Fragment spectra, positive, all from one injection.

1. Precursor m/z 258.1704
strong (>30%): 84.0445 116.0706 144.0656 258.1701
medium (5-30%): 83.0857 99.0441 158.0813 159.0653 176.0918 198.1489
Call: Composition C13H24NO4+; not identified further. Estimated probability 0.99. Observed at 212 s.
Assigned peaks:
m/z 258.1701 C13H24NO4+ precursor
m/z 198.1489 C11H20NO2+ (C2H4O2 lost)
m/z 176.0918 C7H14NO4+ (C6H10 lost)
m/z 159.0653 C7H11O4+ (C6H13N lost)
m/z 158.0813 C7H12NO3+
m/z 144.0656 C6H10NO3+
m/z 116.0706 C5H10NO2+
m/z 99.0441 C5H7O2+
m/z 84.0445 C4H6NO+
m/z 83.0857 C6H11+

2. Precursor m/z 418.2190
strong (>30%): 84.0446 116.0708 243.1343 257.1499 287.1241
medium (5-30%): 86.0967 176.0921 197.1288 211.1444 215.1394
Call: Likely formula C18H31N3O8 ([M+H]+, ion C18H32N3O8+). Estimated probability 0.97. Observed at 216 s.
Assigned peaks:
m/z 287.1241 C12H19N2O6+
m/z 257.1499 C12H21N2O4+
m/z 243.1343 C11H19N2O4+
m/z 215.1394 C10H19N2O3+
m/z 211.1444 C11H19N2O2+
m/z 197.1288 C10H17N2O2+
m/z 176.0921 C7H14NO4+
m/z 116.0708 C5H10NO2+
m/z 86.0967 C5H12N+
m/z 84.0446 C4H6NO+

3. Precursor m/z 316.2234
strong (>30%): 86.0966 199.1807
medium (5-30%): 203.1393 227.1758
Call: Likely formula C15H29N3O4 ([M+H]+, ion C15H30N3O4+). Likely class: Polypeptides. Estimated probability 1.00. Observed at 217 s.
Possible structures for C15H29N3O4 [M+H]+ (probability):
Ile-Ile-Ala, CCC(C)C(N)C(=O)NC(C(=O)NC(C)C(=O)O)C(C)CC: 0.09
Leu-Leu-Ala, CC(C)CC(N)C(=O)NC(CC(C)C)C(=O)NC(C)C(=O)O: 0.06
Ile-Leu-Ala, CCC(C)C(N)C(=O)NC(CC(C)C)C(=O)NC(C)C(=O)O: 0.06
Leu-Ile-Ala, CCC(C)C(NC(=O)C(N)CC(C)C)C(=O)NC(C)C(=O)O: 0.05
other: 0.74
Assigned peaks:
m/z 227.1758 C12H23N2O2+ (C3H7NO2 lost)
m/z 203.1393 C9H19N2O3+
m/z 199.1807 C11H23N2O+
m/z 86.0966 C5H12N+

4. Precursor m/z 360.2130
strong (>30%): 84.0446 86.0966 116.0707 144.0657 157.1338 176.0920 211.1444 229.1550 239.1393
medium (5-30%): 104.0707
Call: Likely formula C16H29N3O6 ([M+H]+, ion C16H30N3O6+). Estimated probability 0.93. Observed at 218 s.
Assigned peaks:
m/z 239.1393 C12H19N2O3+
m/z 229.1550 C11H21N2O3+
m/z 211.1444 C11H19N2O2+
m/z 176.0920 C7H14NO4+
m/z 157.1338 C8H17N2O+
m/z 144.0657 C6H10NO3+
m/z 116.0707 C5H10NO2+
m/z 104.0707 C4H10NO2+
m/z 86.0966 C5H12N+
m/z 84.0446 C4H6NO+

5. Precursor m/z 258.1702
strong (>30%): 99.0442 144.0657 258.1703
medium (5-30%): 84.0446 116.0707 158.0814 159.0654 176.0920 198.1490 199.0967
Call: Composition C13H24NO4+; not identified further. Likely class: Carboxylic acids and derivatives. Estimated probability 0.99. Observed at 218 s.
Assigned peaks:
m/z 258.1703 C13H24NO4+ precursor
m/z 199.0967 C10H15O4+ (C3H9N lost)
m/z 198.1490 C11H20NO2+ (C2H4O2 lost)
m/z 176.0920 C7H14NO4+ (C6H10 lost)
m/z 159.0654 C7H11O4+ (C6H13N lost)
m/z 158.0814 C7H12NO3+
m/z 144.0657 C6H10NO3+
m/z 116.0707 C5H10NO2+
m/z 99.0442 C5H7O2+
m/z 84.0446 C4H6NO+

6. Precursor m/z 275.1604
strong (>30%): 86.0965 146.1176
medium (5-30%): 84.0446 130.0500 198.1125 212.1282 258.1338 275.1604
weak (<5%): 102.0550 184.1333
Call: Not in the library, but it fragments like gamma-Glutamylleucine (CC(C)CC(NC(=O)CCC(N)C(=O)O)C(=O)O) offset by +14.0157 = +CH2. Ion C12H23N2O5+, neutral C12H22N2O5. Suggests one more CH2 (methylated form or homolog). Observed at 219 s.
Assigned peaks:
m/z 275.1604 C12H23N2O5+ precursor
m/z 258.1338 C12H20NO5+ (NH3 lost)
m/z 212.1282 C11H18NO3+ (CH5NO2 lost)
m/z 198.1125 C10H16NO3+ (C2H7NO2 lost)
m/z 184.1333 C10H18NO2+ (C2H5NO3 lost)
m/z 146.1176 C7H16NO2+
m/z 130.0500 C5H8NO3+
m/z 102.0550 C4H8NO2+
m/z 86.0965 C5H12N+
m/z 84.0446 C4H6NO+

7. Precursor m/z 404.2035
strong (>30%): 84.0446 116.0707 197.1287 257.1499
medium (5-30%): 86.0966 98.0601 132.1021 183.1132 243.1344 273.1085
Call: Likely formula C17H29N3O8 ([M+H]+, ion C17H30N3O8+). Estimated probability 0.98. Observed at 222 s.
Assigned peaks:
m/z 273.1085 C11H17N2O6+
m/z 257.1499 C12H21N2O4+
m/z 243.1344 C11H19N2O4+
m/z 197.1287 C10H17N2O2+
m/z 183.1132 C9H15N2O2+
m/z 132.1021 C6H14NO2+
m/z 116.0707 C5H10NO2+
m/z 98.0601 C5H8NO+
m/z 86.0966 C5H12N+
m/z 84.0446 C4H6NO+

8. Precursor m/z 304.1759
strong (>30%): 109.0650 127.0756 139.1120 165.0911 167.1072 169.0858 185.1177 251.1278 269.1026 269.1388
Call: Composition C14H26NO6+; not identified further. Estimated probability 1.00. Observed at 222 s.
Assigned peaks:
m/z 269.1388 C14H21O5+ (H2O + NH3 lost)
m/z 251.1278 C14H19O4+ (2 H2O + NH3 lost)
m/z 185.1177 C10H17O3+
m/z 169.0858 C9H13O3+
m/z 167.1072 C10H15O2+
m/z 165.0911 C10H13O2+
m/z 139.1120 C9H15O+
m/z 127.0756 C7H11O2+
m/z 109.0650 C7H9O+

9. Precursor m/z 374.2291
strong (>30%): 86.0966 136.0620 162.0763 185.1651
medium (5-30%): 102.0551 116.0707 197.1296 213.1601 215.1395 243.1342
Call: Likely formula C17H31N3O6 ([M+H]+, ion C17H32N3O6+). Estimated probability 0.97. Observed at 223 s.
Assigned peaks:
m/z 243.1342 C11H19N2O4+
m/z 215.1395 C10H19N2O3+
m/z 213.1601 C11H21N2O2+
m/z 197.1296 C10H17N2O2+
m/z 185.1651 C10H21N2O+
m/z 162.0763 C6H12NO4+
m/z 116.0707 C5H10NO2+
m/z 102.0551 C4H8NO2+
m/z 86.0966 C5H12N+

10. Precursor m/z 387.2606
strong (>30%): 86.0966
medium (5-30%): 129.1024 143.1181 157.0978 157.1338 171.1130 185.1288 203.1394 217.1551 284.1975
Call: Likely formula C18H34N4O5 ([M+H]+, ion C18H35N4O5+). Estimated probability 0.97. Observed at 224 s.
Assigned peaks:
m/z 284.1975 C14H26N3O3+
m/z 217.1551 C10H21N2O3+
m/z 203.1394 C9H19N2O3+
m/z 185.1288 C9H17N2O2+
m/z 171.1130 C8H15N2O2+
m/z 157.1338 C8H17N2O+
m/z 157.0978 C7H13N2O2+
m/z 143.1181 C7H15N2O+
m/z 129.1024 C6H13N2O+
m/z 86.0966 C5H12N+

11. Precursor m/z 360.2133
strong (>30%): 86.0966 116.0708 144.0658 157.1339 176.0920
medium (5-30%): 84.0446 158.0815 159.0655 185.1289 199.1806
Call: Likely formula C16H29N3O6 ([M+H]+, ion C16H30N3O6+). Estimated probability 0.97. Observed at 226 s.
Assigned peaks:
m/z 199.1806 C11H23N2O+
m/z 185.1289 C9H17N2O2+
m/z 176.0920 C7H14NO4+
m/z 159.0655 C7H11O4+
m/z 158.0815 C7H12NO3+
m/z 157.1339 C8H17N2O+
m/z 144.0658 C6H10NO3+
m/z 116.0708 C5H10NO2+
m/z 86.0966 C5H12N+
m/z 84.0446 C4H6NO+

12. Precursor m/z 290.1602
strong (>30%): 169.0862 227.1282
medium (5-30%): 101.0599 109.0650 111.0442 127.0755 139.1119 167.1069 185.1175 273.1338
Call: Composition C13H24NO6+; not identified further. Estimated probability 0.99. Observed at 226 s.
Assigned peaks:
m/z 273.1338 C13H21O6+ (NH3 lost)
m/z 227.1282 C12H19O4+ (CH5NO2 lost)
m/z 185.1175 C10H17O3+
m/z 169.0862 C9H13O3+
m/z 167.1069 C10H15O2+
m/z 139.1119 C9H15O+
m/z 127.0755 C7H11O2+
m/z 111.0442 C6H7O2+
m/z 109.0650 C7H9O+
m/z 101.0599 C5H9O2+

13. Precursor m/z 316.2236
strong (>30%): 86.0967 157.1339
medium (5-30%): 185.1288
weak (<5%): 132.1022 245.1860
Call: Likely formula C15H29N3O4 ([M+H]+, ion C15H30N3O4+). Estimated probability 1.00. Observed at 228 s.
Possible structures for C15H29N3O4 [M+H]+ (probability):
Ala-Ile-Ile, CCC(C)C(NC(=O)C(NC(=O)C(C)N)C(C)CC)C(=O)O: 0.08
Ala-Ile-Leu, CCC(C)C(NC(=O)C(C)N)C(=O)NC(CC(C)C)C(=O)O: 0.06
Ala-Leu-Ile, CCC(C)C(NC(=O)C(CC(C)C)NC(=O)C(C)N)C(=O)O: 0.05
Ala-Leu-Leu, CC(C)CC(NC(=O)C(CC(C)C)NC(=O)C(C)N)C(=O)O: 0.03
other: 0.78
Assigned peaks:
m/z 185.1288 C9H17N2O2+
m/z 157.1339 C8H17N2O+
m/z 132.1022 C6H14NO2+
m/z 86.0967 C5H12N+

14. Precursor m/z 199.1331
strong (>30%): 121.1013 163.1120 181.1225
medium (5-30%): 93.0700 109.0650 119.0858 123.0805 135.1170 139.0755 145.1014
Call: Likely formula C11H18O3 ([M+H]+, ion C11H19O3+). Estimated probability 0.87. Observed at 231 s.
Assigned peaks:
m/z 181.1225 C11H17O2+ (H2O lost)
m/z 163.1120 C11H15O+ (2 H2O lost)
m/z 145.1014 C11H13+ (3 H2O lost)
m/z 139.0755 C8H11O2+ (C3H8O lost)
m/z 135.1170 C10H15+ (CH2O2 + H2O lost)
m/z 119.0858 C9H11+ (C2H8O3 lost)
m/z 109.0650 C7H9O+ (C4H10O2 lost)
m/z 93.0700 C7H9+

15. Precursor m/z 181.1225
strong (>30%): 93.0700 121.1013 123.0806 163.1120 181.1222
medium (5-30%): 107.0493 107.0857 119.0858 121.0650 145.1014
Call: Composition C11H17O2+; not identified further. Estimated probability 1.00. Co-elutes with scan 14, which gives this ion as a fragment: possibly formed in the source. Observed at 231 s.
Assigned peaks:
m/z 181.1222 C11H17O2+ precursor
m/z 163.1120 C11H15O+ (H2O lost)
m/z 145.1014 C11H13+ (2 H2O lost)
m/z 121.0650 C8H9O+ (C3H8O lost)
m/z 119.0858 C9H11+ (C2H6O2 lost)
m/z 107.0857 C8H11+ (C3H6O2 lost)
m/z 107.0493 C7H7O+ (C4H10O lost)
m/z 93.0700 C7H9+ (C4H8O2 lost)

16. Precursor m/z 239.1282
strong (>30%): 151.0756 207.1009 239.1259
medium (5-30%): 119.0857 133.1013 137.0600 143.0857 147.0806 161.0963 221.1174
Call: Composition C13H19O4+; not identified further. Estimated probability 1.00. Observed at 233 s.
Assigned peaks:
m/z 239.1259 C13H19O4+ precursor
m/z 221.1174 C13H17O3+ (H2O lost)
m/z 207.1009 C12H15O3+ (CH4O lost)
m/z 161.0963 C11H13O+ (C2H6O3 lost)
m/z 151.0756 C9H11O2+ (C4H8O2 lost)
m/z 147.0806 C10H11O+ (C3H8O3 lost)
m/z 143.0857 C11H11+ (C2H8O4 lost)
m/z 137.0600 C8H9O2+
m/z 119.0857 C9H11+

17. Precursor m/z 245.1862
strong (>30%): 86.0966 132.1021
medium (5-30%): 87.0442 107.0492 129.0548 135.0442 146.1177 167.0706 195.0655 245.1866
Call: Likely formula C12H24N2O3 ([M+H]+, ion C12H25N2O3+). Likely class: Carboxylic acids and derivatives. Estimated probability 0.99. Observed at 234 s.
Assigned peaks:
m/z 245.1866 C12H25N2O3+ precursor
m/z 146.1177 C7H16NO2+ (C5H9NO lost)
m/z 132.1021 C6H14NO2+
m/z 129.0548 C6H9O3+
m/z 107.0492 C7H7O+
m/z 87.0442 C4H7O2+
m/z 86.0966 C5H12N+

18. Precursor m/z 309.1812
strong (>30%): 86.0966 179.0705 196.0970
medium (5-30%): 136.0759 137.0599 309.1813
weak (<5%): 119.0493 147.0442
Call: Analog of Ile-Tyr (CCC(C)C(N)C(=O)NC(Cc1ccc(O)cc1)C(=O)O); mass difference +14.0157, +CH2. Likely C16H24N2O4, observed as [M+H]+. Suggests one more CH2 (methylated form or homolog). Observed at 234 s.
Assigned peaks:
m/z 309.1813 C16H25N2O4+ precursor
m/z 196.0970 C10H14NO3+
m/z 179.0705 C10H11O3+
m/z 147.0442 C9H7O2+
m/z 137.0599 C8H9O2+
m/z 136.0759 C8H10NO+
m/z 119.0493 C8H7O+
m/z 86.0966 C5H12N+

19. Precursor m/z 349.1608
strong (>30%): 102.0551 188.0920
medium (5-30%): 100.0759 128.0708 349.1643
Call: Likely formula C14H24N2O8 ([M+H]+, ion C14H25N2O8+). Estimated probability 0.98. Observed at 235 s.
Possible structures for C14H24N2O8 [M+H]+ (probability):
O=C(O)CCN(CCC(=O)O)CCN(CCC(=O)O)CCC(=O)O: 0.30
COC(=O)CN(CCN(CC(=O)OC)CC(=O)OC)CC(=O)OC: 0.27
other: 0.43
Assigned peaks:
m/z 349.1643 C14H25N2O8+ precursor
m/z 188.0920 C8H14NO4+
m/z 128.0708 C6H10NO2+
m/z 102.0551 C4H8NO2+
m/z 100.0759 C5H10NO+

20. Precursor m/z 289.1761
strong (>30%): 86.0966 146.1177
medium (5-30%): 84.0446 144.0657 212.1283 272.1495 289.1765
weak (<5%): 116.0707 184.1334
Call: Likely formula C13H24N2O5 ([M+H]+, ion C13H25N2O5+). Estimated probability 1.00. Observed at 236 s.
Possible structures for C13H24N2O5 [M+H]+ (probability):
COC(=O)C(N)CCC(=O)NC(CC(C)C)C(=O)OC (in silico): 0.13
other: 0.87
Assigned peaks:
m/z 289.1765 C13H25N2O5+ precursor
m/z 272.1495 C13H22NO5+ (NH3 lost)
m/z 212.1283 C11H18NO3+ (C2H7NO2 lost)
m/z 146.1177 C7H16NO2+
m/z 144.0657 C6H10NO3+
m/z 86.0966 C5H12N+
m/z 84.0446 C4H6NO+

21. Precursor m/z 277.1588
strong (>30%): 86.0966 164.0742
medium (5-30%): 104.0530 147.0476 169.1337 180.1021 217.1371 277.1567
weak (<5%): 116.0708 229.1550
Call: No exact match. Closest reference: Leu-met, CSCCC(NC(=O)C(N)CC(C)C)C(=O)O ([M+H]+ 263.1424), shifted by +14.0157 (+CH2). That gives C12H24N2O3S ([M+H]+). Treat the relationship as a lead only. Observed at 236 s.
Assigned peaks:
m/z 277.1567 C12H25N2O3S+ precursor
m/z 229.1550 C11H21N2O3+ (CH4S lost)
m/z 169.1337 C9H17N2O+
m/z 164.0742 C6H14NO2S+
m/z 147.0476 C6H11O2S+
m/z 116.0708 C5H10NO2+
m/z 104.0530 C4H10NS+
m/z 86.0966 C5H12N+

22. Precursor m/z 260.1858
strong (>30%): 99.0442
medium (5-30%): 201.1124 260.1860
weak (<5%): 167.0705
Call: Composition C13H26NO4+; not identified further. Estimated probability 1.00. Observed at 237 s.
Possible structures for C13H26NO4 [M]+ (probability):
[4-carboxy-3-(3-methylbutanoyloxy)butyl]-trimethylazanium, CC(C)CC(=O)OC(CC[N+](C)(C)C)CC(=O)O: 0.09
(4-carboxy-3-pentanoyloxybutyl)-trimethylazanium, CCCCC(=O)OC(CC[N+](C)(C)C)CC(=O)O: 0.05
other: 0.86
Assigned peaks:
m/z 260.1860 C13H26NO4+ precursor
m/z 201.1124 C10H17O4+ (C3H9N lost)
m/z 99.0442 C5H7O2+

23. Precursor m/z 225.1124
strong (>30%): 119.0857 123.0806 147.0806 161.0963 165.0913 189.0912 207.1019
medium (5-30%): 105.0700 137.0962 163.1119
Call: Composition C12H17O4+; not identified further. Estimated probability 1.00. Observed at 238 s.
Assigned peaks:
m/z 207.1019 C12H15O3+ (H2O lost)
m/z 189.0912 C12H13O2+ (2 H2O lost)
m/z 165.0913 C10H13O2+ (C2H4O2 lost)
m/z 163.1119 C11H15O+ (CH2O3 lost)
m/z 161.0963 C11H13O+ (CH2O2 + H2O lost)
m/z 147.0806 C10H11O+ (C2H6O3 lost)
m/z 137.0962 C9H13O+ (C3H4O3 lost)
m/z 119.0857 C9H11+
m/z 105.0700 C8H9+

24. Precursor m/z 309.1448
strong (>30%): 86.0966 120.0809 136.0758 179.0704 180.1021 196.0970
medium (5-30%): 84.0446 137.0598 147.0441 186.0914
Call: Likely formula C15H20N2O5 ([M+H]+, ion C15H21N2O5+). Estimated probability 0.96. Observed at 238 s.
Possible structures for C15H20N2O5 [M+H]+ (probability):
COC(=O)C(Cc1ccccc1)NC(=O)CCC(N)C(=O)O (in silico): 0.15
other: 0.85
Assigned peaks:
m/z 196.0970 C10H14NO3+
m/z 186.0914 C12H12NO+
m/z 180.1021 C10H14NO2+
m/z 179.0704 C10H11O3+
m/z 147.0441 C9H7O2+
m/z 137.0598 C8H9O2+
m/z 136.0758 C8H10NO+
m/z 120.0809 C8H10N+
m/z 86.0966 C5H12N+
m/z 84.0446 C4H6NO+

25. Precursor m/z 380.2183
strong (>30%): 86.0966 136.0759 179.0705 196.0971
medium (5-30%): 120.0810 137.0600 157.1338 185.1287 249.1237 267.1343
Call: Likely formula C19H29N3O5 ([M+H]+, ion C19H30N3O5+). Estimated probability 0.99. Observed at 239 s.
Assigned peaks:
m/z 267.1343 C13H19N2O4+
m/z 249.1237 C13H17N2O3+
m/z 196.0971 C10H14NO3+
m/z 185.1287 C9H17N2O2+
m/z 179.0705 C10H11O3+
m/z 157.1338 C8H17N2O+
m/z 137.0600 C8H9O2+
m/z 136.0759 C8H10NO+
m/z 120.0810 C8H10N+
m/z 86.0966 C5H12N+

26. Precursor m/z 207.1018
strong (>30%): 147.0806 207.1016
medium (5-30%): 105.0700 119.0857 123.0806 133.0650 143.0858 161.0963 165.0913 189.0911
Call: Composition C12H15O3+; not identified further. Estimated probability 1.00. Observed at 239 s.
Assigned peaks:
m/z 207.1016 C12H15O3+ precursor
m/z 189.0911 C12H13O2+ (H2O lost)
m/z 165.0913 C10H13O2+ (C2H2O lost)
m/z 161.0963 C11H13O+ (CH2O2 lost)
m/z 147.0806 C10H11O+ (C2H4O2 lost)
m/z 143.0858 C11H11+ (CH2O2 + H2O lost)
m/z 133.0650 C9H9O+ (C3H6O2 lost)
m/z 119.0857 C9H11+ (C3H4O3 lost)
m/z 105.0700 C8H9+

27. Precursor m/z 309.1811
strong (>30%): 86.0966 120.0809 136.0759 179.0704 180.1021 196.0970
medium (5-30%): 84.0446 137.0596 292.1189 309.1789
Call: Likely formula C16H24N2O4 ([M+H]+, ion C16H25N2O4+). Estimated probability 0.94. Observed at 240 s.
Possible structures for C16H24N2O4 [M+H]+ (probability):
COC(=O)C(Cc1ccc(O)cc1)NC(=O)C(N)CC(C)C: 0.30
other: 0.70
Assigned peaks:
m/z 309.1789 C16H25N2O4+ precursor
m/z 196.0970 C10H14NO3+
m/z 180.1021 C10H14NO2+
m/z 179.0704 C10H11O3+
m/z 137.0596 C8H9O2+
m/z 136.0759 C8H10NO+
m/z 120.0809 C8H10N+
m/z 86.0966 C5H12N+
m/z 84.0446 C4H6NO+

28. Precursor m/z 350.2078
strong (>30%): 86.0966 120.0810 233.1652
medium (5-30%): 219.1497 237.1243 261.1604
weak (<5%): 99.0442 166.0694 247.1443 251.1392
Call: Likely formula C18H27N3O4 ([M+H]+, ion C18H28N3O4+). Estimated probability 0.97. Observed at 241 s.
Possible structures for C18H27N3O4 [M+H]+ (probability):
Leu-Phe-Ala, CC(C)CC(N)C(=O)NC(Cc1ccccc1)C(=O)NC(C)C(=O)O: 0.06
Phe-Leu-Ala, CC(C)CC(NC(=O)C(N)Cc1ccccc1)C(=O)NC(C)C(=O)O: 0.04
other: 0.90
Assigned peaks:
m/z 261.1604 C15H21N2O2+ (C3H7NO2 lost)
m/z 237.1243 C12H17N2O3+
m/z 233.1652 C14H21N2O+
m/z 219.1497 C13H19N2O+
m/z 120.0810 C8H10N+
m/z 86.0966 C5H12N+

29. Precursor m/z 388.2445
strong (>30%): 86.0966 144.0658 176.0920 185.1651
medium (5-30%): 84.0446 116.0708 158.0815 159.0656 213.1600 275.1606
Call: Likely formula C18H33N3O6 ([M+H]+, ion C18H34N3O6+). Estimated probability 0.99. Observed at 241 s.
Assigned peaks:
m/z 275.1606 C12H23N2O5+
m/z 213.1600 C11H21N2O2+
m/z 185.1651 C10H21N2O+
m/z 176.0920 C7H14NO4+
m/z 159.0656 C7H11O4+
m/z 158.0815 C7H12NO3+
m/z 144.0658 C6H10NO3+
m/z 116.0708 C5H10NO2+
m/z 86.0966 C5H12N+
m/z 84.0446 C4H6NO+

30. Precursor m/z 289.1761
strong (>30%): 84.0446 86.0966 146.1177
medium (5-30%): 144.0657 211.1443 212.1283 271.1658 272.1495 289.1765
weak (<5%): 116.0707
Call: Likely formula C13H24N2O5 ([M+H]+, ion C13H25N2O5+). Estimated probability 1.00. Observed at 242 s.
Possible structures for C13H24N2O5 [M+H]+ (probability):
COC(=O)C(N)CCC(=O)NC(CC(C)C)C(=O)OC (in silico): 0.13
other: 0.87
Assigned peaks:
m/z 289.1765 C13H25N2O5+ precursor
m/z 272.1495 C13H22NO5+ (NH3 lost)
m/z 271.1658 C13H23N2O4+ (H2O lost)
m/z 212.1283 C11H18NO3+ (C2H7NO2 lost)
m/z 211.1443 C11H19N2O2+ (C2H6O3 lost)
m/z 146.1177 C7H16NO2+
m/z 144.0657 C6H10NO3+
m/z 116.0707 C5H10NO2+
m/z 86.0966 C5H12N+
m/z 84.0446 C4H6NO+

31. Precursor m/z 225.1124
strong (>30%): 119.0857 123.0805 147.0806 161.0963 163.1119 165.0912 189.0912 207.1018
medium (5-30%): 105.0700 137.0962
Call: Composition C12H17O4+; not identified further. Estimated probability 1.00. Observed at 244 s.
Assigned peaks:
m/z 207.1018 C12H15O3+ (H2O lost)
m/z 189.0912 C12H13O2+ (2 H2O lost)
m/z 165.0912 C10H13O2+ (C2H4O2 lost)
m/z 163.1119 C11H15O+ (CH2O3 lost)
m/z 161.0963 C11H13O+ (CH2O2 + H2O lost)
m/z 147.0806 C10H11O+ (C2H6O3 lost)
m/z 137.0962 C9H13O+ (C3H4O3 lost)
m/z 119.0857 C9H11+
m/z 105.0700 C8H9+

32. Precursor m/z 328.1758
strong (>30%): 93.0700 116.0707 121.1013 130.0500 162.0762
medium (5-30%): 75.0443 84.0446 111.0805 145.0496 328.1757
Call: Level 3: related to the [M+H]+ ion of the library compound, CC(=CCNC(CCC(=O)O)C(=O)O)CCC=C(C)C(=O)O, with +CH2 (+14.0157 Da). Likely C16H25NO6, observed as [M+H]+. Probably one more CH2 (methylated form or homolog); the site is not known. Observed at 244 s.
Assigned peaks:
m/z 328.1757 C16H26NO6+ precursor
m/z 162.0762 C6H12NO4+
m/z 130.0500 C5H8NO3+
m/z 116.0707 C5H10NO2+
m/z 111.0805 C7H11O+
m/z 93.0700 C7H9+
m/z 84.0446 C4H6NO+
m/z 75.0443 C3H7O2+

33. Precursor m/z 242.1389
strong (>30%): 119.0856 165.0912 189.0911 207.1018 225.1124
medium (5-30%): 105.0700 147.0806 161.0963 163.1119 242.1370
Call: Likely formula C12H16O4 ([M+NH4]+, ion C12H20NO4+). Estimated probability 0.96. Observed at 248 s.
Assigned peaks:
m/z 242.1370 C12H20NO4+ precursor
m/z 225.1124 C12H17O4+ (NH3 lost)
m/z 207.1018 C12H15O3+ (H2O + NH3 lost)
m/z 189.0911 C12H13O2+ (2 H2O + NH3 lost)
m/z 165.0912 C10H13O2+ (C2H7NO2 lost)
m/z 163.1119 C11H15O+ (CH5NO3 lost)
m/z 161.0963 C11H13O+ (CH7NO3 lost)
m/z 147.0806 C10H11O+ (C2H9NO3 lost)
m/z 119.0856 C9H11+
m/z 105.0700 C8H9+

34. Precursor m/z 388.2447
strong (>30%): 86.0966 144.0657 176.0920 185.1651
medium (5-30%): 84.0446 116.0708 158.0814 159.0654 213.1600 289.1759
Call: Likely formula C18H33N3O6 ([M+H]+, ion C18H34N3O6+). Estimated probability 0.99. Observed at 249 s.
Assigned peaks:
m/z 289.1759 C13H25N2O5+ (C5H9NO lost)
m/z 213.1600 C11H21N2O2+
m/z 185.1651 C10H21N2O+
m/z 176.0920 C7H14NO4+
m/z 159.0654 C7H11O4+
m/z 158.0814 C7H12NO3+
m/z 144.0657 C6H10NO3+
m/z 116.0708 C5H10NO2+
m/z 86.0966 C5H12N+
m/z 84.0446 C4H6NO+

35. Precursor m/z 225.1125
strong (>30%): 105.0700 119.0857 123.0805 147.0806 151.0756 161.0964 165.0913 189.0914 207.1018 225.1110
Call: Composition C12H17O4+; not identified further. Estimated probability 1.00. Observed at 250 s.
Assigned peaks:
m/z 225.1110 C12H17O4+ precursor
m/z 207.1018 C12H15O3+ (H2O lost)
m/z 189.0914 C12H13O2+ (2 H2O lost)
m/z 165.0913 C10H13O2+ (C2H4O2 lost)
m/z 161.0964 C11H13O+ (CH2O2 + H2O lost)
m/z 151.0756 C9H11O2+ (C3H6O2 lost)
m/z 147.0806 C10H11O+ (C2H6O3 lost)
m/z 119.0857 C9H11+
m/z 105.0700 C8H9+

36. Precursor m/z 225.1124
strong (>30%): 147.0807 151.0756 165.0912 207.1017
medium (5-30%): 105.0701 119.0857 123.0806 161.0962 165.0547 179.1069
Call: Composition C12H17O4+; not identified further. Estimated probability 1.00. Observed at 256 s.
Assigned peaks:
m/z 207.1017 C12H15O3+ (H2O lost)
m/z 179.1069 C11H15O2+ (CH2O2 lost)
m/z 165.0912 C10H13O2+ (C2H4O2 lost)
m/z 165.0547 C9H9O3+ (C3H8O lost)
m/z 161.0962 C11H13O+ (CH2O2 + H2O lost)
m/z 151.0756 C9H11O2+ (C3H6O2 lost)
m/z 147.0807 C10H11O+ (C2H6O3 lost)
m/z 119.0857 C9H11+
m/z 105.0701 C8H9+

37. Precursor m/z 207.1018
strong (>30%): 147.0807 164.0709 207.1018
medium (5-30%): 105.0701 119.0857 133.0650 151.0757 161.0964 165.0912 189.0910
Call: Composition C12H15O3+; not identified further. Estimated probability 1.00. Observed at 256 s.
Assigned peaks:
m/z 207.1018 C12H15O3+ precursor
m/z 189.0910 C12H13O2+ (H2O lost)
m/z 165.0912 C10H13O2+ (C2H2O lost)
m/z 161.0964 C11H13O+ (CH2O2 lost)
m/z 151.0757 C9H11O2+ (C3H4O lost)
m/z 147.0807 C10H11O+ (C2H4O2 lost)
m/z 133.0650 C9H9O+ (C3H6O2 lost)
m/z 119.0857 C9H11+ (C3H4O3 lost)
m/z 105.0701 C8H9+

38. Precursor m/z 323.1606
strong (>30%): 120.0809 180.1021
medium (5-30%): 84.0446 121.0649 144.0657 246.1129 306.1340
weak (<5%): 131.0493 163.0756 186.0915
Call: Composition C16H23N2O5+; not identified further. Likely class: Carboxylic acids and derivatives. Estimated probability 1.00. Observed at 257 s.
Assigned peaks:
m/z 306.1340 C16H20NO5+ (NH3 lost)
m/z 246.1129 C14H16NO3+ (C2H7NO2 lost)
m/z 186.0915 C12H12NO+
m/z 180.1021 C10H14NO2+
m/z 163.0756 C10H11O2+
m/z 144.0657 C6H10NO3+
m/z 131.0493 C9H7O+
m/z 121.0649 C8H9O+
m/z 120.0809 C8H10N+
m/z 84.0446 C4H6NO+

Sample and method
Source: Pseudo-nitzschia cuspidata
Instrument: Q Exactive
Treatment: jasmonic acid
Method: Q Exactive
Dataset: 220420 PcuspJA EnvMetabOrbi
Keywords: Ocean
Accession: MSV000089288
